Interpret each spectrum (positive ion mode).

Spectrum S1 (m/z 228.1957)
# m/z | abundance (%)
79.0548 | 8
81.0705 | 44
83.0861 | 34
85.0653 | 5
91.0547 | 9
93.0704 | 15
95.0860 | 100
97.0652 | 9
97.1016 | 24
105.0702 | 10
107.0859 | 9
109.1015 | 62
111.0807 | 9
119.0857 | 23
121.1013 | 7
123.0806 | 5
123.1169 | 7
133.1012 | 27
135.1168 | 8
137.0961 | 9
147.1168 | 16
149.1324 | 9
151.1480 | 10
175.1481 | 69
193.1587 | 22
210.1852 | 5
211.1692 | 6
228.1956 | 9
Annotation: Ion formula C13H26NO2+; adduct and structure open. tR 8.2 min.
Peaks:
228.1956 precursor
211.1692 C13H23O2+
210.1852 C13H24NO+
193.1587 C13H21O+
175.1481 C13H19+
151.1480 C11H19+
149.1324 C11H17+
147.1168 C11H15+
135.1168 C10H15+
133.1012 C10H13+
123.1169 C9H15+
123.0806 C8H11O+
119.0857 C9H11+
111.0807 C7H11O+
109.1015 C8H13+
107.0859 C8H11+
105.0702 C8H9+
97.1016 C7H13+
97.0652 C6H9O+
95.0860 C7H11+
93.0704 C7H9+
91.0547 C7H7+
85.0653 C5H9O+
83.0861 C6H11+
81.0705 C6H9+
79.0548 C6H7+

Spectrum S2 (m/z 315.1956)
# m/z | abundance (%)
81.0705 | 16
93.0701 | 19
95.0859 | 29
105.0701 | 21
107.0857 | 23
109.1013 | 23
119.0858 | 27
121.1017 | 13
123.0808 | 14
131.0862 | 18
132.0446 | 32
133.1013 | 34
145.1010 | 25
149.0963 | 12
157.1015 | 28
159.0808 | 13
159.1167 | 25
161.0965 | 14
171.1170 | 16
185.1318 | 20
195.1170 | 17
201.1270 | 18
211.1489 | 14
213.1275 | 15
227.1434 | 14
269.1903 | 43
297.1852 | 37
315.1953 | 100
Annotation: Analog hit: 7-hydroxy-1,4a-dimethyl-9-oxo-7-propan-2-yl-2,3,4,4b,5,6,10,10a-octahydrophenanthrene-1-carboxylic acid | CC(C)C1(O)C=C2C(=O)CC3C(C)(C(=O)O)CCCC3(C)C2CC1 | [M+H-H2O]+ | delta -2.0157 | -H2. (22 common, 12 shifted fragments) Ion formula C20H27O3+. The scaffold is a hypothesis. tR 8.2 min.
Peaks:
315.1953 precursor
297.1852 C20H25O2+
269.1903 C19H25O+
213.1275 C15H17O+
211.1489 C16H19+
201.1270 C14H17O+
195.1170 C15H15+
171.1170 C13H15+
161.0965 C11H13O+
159.1167 C12H15+
159.0808 C11H11O+
157.1015 C12H13+
149.0963 C10H13O+
145.1010 C11H13+
133.1013 C10H13+
131.0862 C10H11+
119.0858 C9H11+
109.1013 C8H13+
107.0857 C8H11+
105.0701 C8H9+
95.0859 C7H11+
93.0701 C7H9+
81.0705 C6H9+

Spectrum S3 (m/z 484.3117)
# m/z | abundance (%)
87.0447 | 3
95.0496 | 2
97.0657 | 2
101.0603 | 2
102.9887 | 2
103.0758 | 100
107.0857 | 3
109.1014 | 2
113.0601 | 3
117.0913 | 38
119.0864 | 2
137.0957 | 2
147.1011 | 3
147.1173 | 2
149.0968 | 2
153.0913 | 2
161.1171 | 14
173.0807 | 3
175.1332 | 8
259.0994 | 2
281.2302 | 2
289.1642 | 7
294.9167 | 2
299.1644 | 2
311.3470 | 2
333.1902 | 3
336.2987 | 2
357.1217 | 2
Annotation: Ion C22H46NO10+, likely [M+NH4]+ of C22H42O10; structure open. tR 8.3 min.
Peaks:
175.1332 C9H19O3+
161.1171 C8H17O3+
117.0913 C6H13O2+
103.0758 C5H11O2+

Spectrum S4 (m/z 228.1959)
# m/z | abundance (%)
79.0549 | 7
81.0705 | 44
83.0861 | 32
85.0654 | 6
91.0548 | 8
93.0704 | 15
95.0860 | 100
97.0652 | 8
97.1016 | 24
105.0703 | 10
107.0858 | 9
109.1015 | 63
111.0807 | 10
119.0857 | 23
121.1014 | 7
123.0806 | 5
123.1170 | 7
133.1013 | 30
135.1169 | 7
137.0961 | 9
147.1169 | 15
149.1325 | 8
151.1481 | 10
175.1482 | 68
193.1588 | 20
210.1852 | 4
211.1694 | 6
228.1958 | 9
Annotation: Ion formula C13H26NO2+; adduct and structure open. Class: Fatty Acyls. tR 8.3 min.
Peaks:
228.1958 precursor
211.1694 C13H23O2+
210.1852 C13H24NO+
193.1588 C13H21O+
175.1482 C13H19+
151.1481 C11H19+
149.1325 C11H17+
147.1169 C11H15+
135.1169 C10H15+
133.1013 C10H13+
123.1170 C9H15+
123.0806 C8H11O+
119.0857 C9H11+
111.0807 C7H11O+
109.1015 C8H13+
107.0858 C8H11+
105.0703 C8H9+
97.1016 C7H13+
97.0652 C6H9O+
95.0860 C7H11+
93.0704 C7H9+
91.0548 C7H7+
85.0654 C5H9O+
83.0861 C6H11+
81.0705 C6H9+
79.0549 C6H7+

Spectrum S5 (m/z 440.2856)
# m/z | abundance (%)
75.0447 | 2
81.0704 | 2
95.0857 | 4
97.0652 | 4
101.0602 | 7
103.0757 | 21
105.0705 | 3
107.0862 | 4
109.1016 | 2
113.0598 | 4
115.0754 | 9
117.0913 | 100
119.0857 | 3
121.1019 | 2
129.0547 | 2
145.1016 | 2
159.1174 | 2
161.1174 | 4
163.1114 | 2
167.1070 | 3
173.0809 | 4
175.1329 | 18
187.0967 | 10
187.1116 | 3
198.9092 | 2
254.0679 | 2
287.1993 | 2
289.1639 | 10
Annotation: Ion C20H42NO9+, likely [M+NH4]+ of C20H38O9; structure open. tR 8.3 min.
Peaks:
187.0967 C9H15O4+
175.1329 C9H19O3+
117.0913 C6H13O2+
115.0754 C6H11O2+
107.0862 C8H11+
103.0757 C5H11O2+
101.0602 C5H9O2+
97.0652 C6H9O+

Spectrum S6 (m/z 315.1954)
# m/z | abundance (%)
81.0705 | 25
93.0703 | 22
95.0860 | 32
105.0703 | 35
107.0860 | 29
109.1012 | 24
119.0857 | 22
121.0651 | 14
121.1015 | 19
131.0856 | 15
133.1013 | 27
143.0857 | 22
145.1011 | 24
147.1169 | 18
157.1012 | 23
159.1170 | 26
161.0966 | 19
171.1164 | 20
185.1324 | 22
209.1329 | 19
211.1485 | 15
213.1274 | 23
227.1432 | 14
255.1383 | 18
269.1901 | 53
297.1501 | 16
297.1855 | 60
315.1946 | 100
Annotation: Ion formula C20H27O3+; adduct and structure open. tR 8.4 min.
Peaks:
315.1946 precursor
297.1855 C20H25O2+
269.1901 C19H25O+
255.1383 C17H19O2+
227.1432 C16H19O+
213.1274 C15H17O+
211.1485 C16H19+
209.1329 C16H17+
185.1324 C14H17+
161.0966 C11H13O+
159.1170 C12H15+
157.1012 C12H13+
147.1169 C11H15+
145.1011 C11H13+
143.0857 C11H11+
133.1013 C10H13+
131.0856 C10H11+
121.0651 C8H9O+
119.0857 C9H11+
109.1012 C8H13+
107.0860 C8H11+
105.0703 C8H9+
95.0860 C7H11+
93.0703 C7H9+
81.0705 C6H9+

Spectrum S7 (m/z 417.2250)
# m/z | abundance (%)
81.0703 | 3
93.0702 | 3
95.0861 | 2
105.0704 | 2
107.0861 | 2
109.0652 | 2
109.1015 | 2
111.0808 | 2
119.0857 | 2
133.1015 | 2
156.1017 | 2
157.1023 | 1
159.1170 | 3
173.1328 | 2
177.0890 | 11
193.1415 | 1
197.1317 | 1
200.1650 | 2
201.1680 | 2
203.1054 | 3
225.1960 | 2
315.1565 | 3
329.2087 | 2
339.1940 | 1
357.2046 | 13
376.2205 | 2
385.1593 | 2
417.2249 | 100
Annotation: Ion C22H34NaO6+, likely [M+Na]+ of C22H34O6; structure open. tR 8.4 min.
Peaks:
417.2249 precursor
357.2046 C20H30NaO4+
339.1940 C20H28NaO3+
203.1054 C11H16NaO2+
177.0890 C9H14NaO2+
173.1328 C13H17+
159.1170 C12H15+
157.1023 C12H13+
133.1015 C10H13+
119.0857 C9H11+
111.0808 C7H11O+
109.1015 C8H13+
109.0652 C7H9O+
107.0861 C8H11+
105.0704 C8H9+
95.0861 C7H11+
93.0702 C7H9+
81.0703 C6H9+

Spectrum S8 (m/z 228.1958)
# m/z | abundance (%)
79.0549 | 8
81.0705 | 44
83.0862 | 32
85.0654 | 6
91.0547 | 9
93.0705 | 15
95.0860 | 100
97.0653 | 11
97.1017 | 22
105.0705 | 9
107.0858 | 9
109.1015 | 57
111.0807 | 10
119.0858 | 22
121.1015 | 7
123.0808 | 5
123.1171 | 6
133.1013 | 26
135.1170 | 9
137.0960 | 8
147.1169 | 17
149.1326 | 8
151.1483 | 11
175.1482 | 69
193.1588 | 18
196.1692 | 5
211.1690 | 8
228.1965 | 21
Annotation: Ion formula C13H26NO2+; adduct and structure open. Class: Fatty Acyls. tR 8.4 min.
Peaks:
228.1965 precursor
211.1690 C13H23O2+
193.1588 C13H21O+
175.1482 C13H19+
151.1483 C11H19+
149.1326 C11H17+
147.1169 C11H15+
135.1170 C10H15+
133.1013 C10H13+
123.1171 C9H15+
123.0808 C8H11O+
119.0858 C9H11+
111.0807 C7H11O+
109.1015 C8H13+
107.0858 C8H11+
105.0705 C8H9+
97.1017 C7H13+
97.0653 C6H9O+
95.0860 C7H11+
93.0705 C7H9+
91.0547 C7H7+
85.0654 C5H9O+
83.0862 C6H11+
81.0705 C6H9+
79.0549 C6H7+

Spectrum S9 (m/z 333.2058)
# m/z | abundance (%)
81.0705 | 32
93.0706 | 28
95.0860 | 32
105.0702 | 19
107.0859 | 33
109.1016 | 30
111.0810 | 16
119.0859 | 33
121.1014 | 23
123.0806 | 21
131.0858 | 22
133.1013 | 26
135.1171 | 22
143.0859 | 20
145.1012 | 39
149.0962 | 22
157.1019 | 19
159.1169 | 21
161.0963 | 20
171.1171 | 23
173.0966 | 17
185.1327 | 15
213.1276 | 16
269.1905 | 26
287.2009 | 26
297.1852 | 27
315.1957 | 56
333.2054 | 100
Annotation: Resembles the [M+H-H2O]+ spectrum of artemisinin (CC1CCC2C(C)C(=O)OC3OC4(C)CCC1C32OO4, m/z 265.1434); the precursor differs by +C5H8. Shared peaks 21, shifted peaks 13. That gives C20H29O4+. The link is tentative. tR 8.4 min.
Peaks:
333.2054 precursor
315.1957 C20H27O3+
297.1852 C20H25O2+
287.2009 C19H27O2+
269.1905 C19H25O+
185.1327 C14H17+
173.0966 C12H13O+
161.0963 C11H13O+
159.1169 C12H15+
149.0962 C10H13O+
145.1012 C11H13+
143.0859 C11H11+
135.1171 C10H15+
133.1013 C10H13+
131.0858 C10H11+
123.0806 C8H11O+
119.0859 C9H11+
107.0859 C8H11+
105.0702 C8H9+
95.0860 C7H11+
93.0706 C7H9+
81.0705 C6H9+

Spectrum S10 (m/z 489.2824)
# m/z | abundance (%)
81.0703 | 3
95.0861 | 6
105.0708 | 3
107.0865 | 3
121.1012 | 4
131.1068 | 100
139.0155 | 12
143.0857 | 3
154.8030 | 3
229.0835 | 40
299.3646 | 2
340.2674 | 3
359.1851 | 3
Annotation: Ion formula C21H46O10P+; adduct and structure open. Class: Organic phosphoric acids and derivatives. tR 8.5 min.
Peaks:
229.0835 C7H18O6P+
139.0155 C3H8O4P+
131.1068 C7H15O2+
95.0861 C7H11+

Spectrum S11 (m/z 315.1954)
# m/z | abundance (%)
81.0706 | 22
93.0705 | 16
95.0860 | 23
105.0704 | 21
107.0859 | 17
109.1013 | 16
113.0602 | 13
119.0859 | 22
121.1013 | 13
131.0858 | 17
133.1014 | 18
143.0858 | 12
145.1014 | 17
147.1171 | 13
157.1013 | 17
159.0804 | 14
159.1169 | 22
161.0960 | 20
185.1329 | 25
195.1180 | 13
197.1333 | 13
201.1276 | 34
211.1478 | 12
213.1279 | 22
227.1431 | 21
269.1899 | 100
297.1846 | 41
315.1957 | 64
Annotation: Ion formula C20H27O3+; adduct and structure open. tR 8.7 min.
Peaks:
315.1957 precursor
269.1899 C19H25O+
227.1431 C16H19O+
213.1279 C15H17O+
201.1276 C14H17O+
197.1333 C15H17+
195.1180 C15H15+
185.1329 C14H17+
161.0960 C11H13O+
159.1169 C12H15+
159.0804 C11H11O+
157.1013 C12H13+
147.1171 C11H15+
145.1014 C11H13+
143.0858 C11H11+
133.1014 C10H13+
131.0858 C10H11+
119.0859 C9H11+
113.0602 C6H9O2+
109.1013 C8H13+
107.0859 C8H11+
105.0704 C8H9+
95.0860 C7H11+
93.0705 C7H9+
81.0706 C6H9+

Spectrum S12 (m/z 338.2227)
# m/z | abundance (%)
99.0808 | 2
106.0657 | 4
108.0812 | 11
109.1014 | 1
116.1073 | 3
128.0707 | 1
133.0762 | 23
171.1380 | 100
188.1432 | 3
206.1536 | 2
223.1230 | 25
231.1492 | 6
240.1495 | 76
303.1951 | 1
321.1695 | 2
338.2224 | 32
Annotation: Ion C21H28N3O+, likely [M+H]+ of C21H27N3O; structure open. Class: Benzene and substituted derivatives. tR 8.7 min.
Peaks:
338.2224 precursor
240.1495 C15H18N3+
231.1492 C14H19N2O+
223.1230 C15H15N2+
133.0762 C8H9N2+
108.0812 C7H10N+
Structure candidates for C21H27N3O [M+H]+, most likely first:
15% CCCCCC(=O)NC(=Nc1ccc(C)cc1)Nc1ccc(C)cc1 (in silico)
85% not listed

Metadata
Source given for the study: environmental samples
Acquired on: Q Exactive
Preparation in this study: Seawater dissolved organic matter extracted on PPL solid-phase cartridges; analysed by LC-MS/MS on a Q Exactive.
Run details: setting: coastal survey (MBHUI); material: seawater dissolved organic matter (PPL extract); extract: PPL solid phase extraction
Dataset: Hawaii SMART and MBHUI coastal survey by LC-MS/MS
Tags: DOM, Hawaii, Non-targeted LC-MS/MS
